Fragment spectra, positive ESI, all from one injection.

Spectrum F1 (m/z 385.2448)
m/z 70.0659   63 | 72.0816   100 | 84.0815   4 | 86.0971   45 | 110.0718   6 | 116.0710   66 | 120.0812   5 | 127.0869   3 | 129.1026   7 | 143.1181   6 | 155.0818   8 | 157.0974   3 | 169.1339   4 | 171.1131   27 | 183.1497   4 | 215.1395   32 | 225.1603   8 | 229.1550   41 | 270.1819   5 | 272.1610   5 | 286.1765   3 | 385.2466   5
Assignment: C18H33N4O5+; most likely C18H32N4O5 as [M+H]+. No structure assigned. Retention time: 8.9 min.
Peak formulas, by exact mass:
70.0659: C4H8N+
72.0816: C4H10N+
86.0971: C5H12N+
110.0718: C5H8N3+
116.0710: C5H10NO2+
120.0812: C8H10N+
129.1026: C6H13N2O+
143.1181: C7H15N2O+
155.0818: C7H11N2O2+
169.1339: C9H17N2O+
171.1131: C8H15N2O2+
183.1497: C10H19N2O+
215.1395: C10H19N2O3+
225.1603: C12H21N2O2+
229.1550: C11H21N2O3+
270.1819: C13H24N3O3+
272.1610: C12H22N3O4+
385.2466: C18H33N4O5+ (precursor)

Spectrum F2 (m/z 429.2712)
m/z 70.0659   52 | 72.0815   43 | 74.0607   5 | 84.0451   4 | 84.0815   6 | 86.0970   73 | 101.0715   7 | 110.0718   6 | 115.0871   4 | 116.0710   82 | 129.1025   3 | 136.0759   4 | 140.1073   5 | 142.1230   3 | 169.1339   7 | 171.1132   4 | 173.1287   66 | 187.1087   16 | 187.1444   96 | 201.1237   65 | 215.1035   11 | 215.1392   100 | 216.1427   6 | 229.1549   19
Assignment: Ion formula C20H37N4O6+; adduct and structure open. Retention time: 8.9 min.
Peak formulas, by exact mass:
70.0659: C4H8N+
72.0815: C4H10N+
74.0607: C3H8NO+
84.0815: C5H10N+
86.0970: C5H12N+
101.0715: C4H9N2O+
110.0718: C5H8N3+
116.0710: C5H10NO2+
140.1073: C8H14NO+
169.1339: C9H17N2O+
173.1287: C8H17N2O2+
187.1087: C8H15N2O3+
187.1444: C9H19N2O2+
201.1237: C9H17N2O3+
215.1035: C9H15N2O4+
215.1392: C10H19N2O3+
229.1549: C11H21N2O3+

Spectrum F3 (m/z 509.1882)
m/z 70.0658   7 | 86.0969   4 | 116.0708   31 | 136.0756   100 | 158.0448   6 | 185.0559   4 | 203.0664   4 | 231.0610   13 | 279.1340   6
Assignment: C22H29N4O10+; most likely C22H28N4O10 as [M+H]+. No structure assigned. Retention time: 8.9 min.
Candidates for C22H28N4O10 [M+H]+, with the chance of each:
NC(CC(=O)O)C(=O)NC(CC(=O)O)C(=O)NC(Cc1ccc(O)cc1)C(=O)N1CCCC1C(=O)O (in silico) 0.22
none of these 0.78
Peak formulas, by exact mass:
70.0658: C4H8N+
86.0969: C5H12N+
116.0708: C5H10NO2+
136.0756: C8H10NO+
158.0448: C6H8NO4+
185.0559: C7H9N2O4+
231.0610: C8H11N2O6+
279.1340: C14H19N2O4+

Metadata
Organism or sample type: Mus musculus
Mass spectrometer: Q-Exactive
Study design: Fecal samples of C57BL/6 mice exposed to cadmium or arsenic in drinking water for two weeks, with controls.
Sample: material: feces; strain: C57BL/6; medium: drinking water; method: nanoLC Q-Exactive positive DDA; time: 2 weeks exposure
Title: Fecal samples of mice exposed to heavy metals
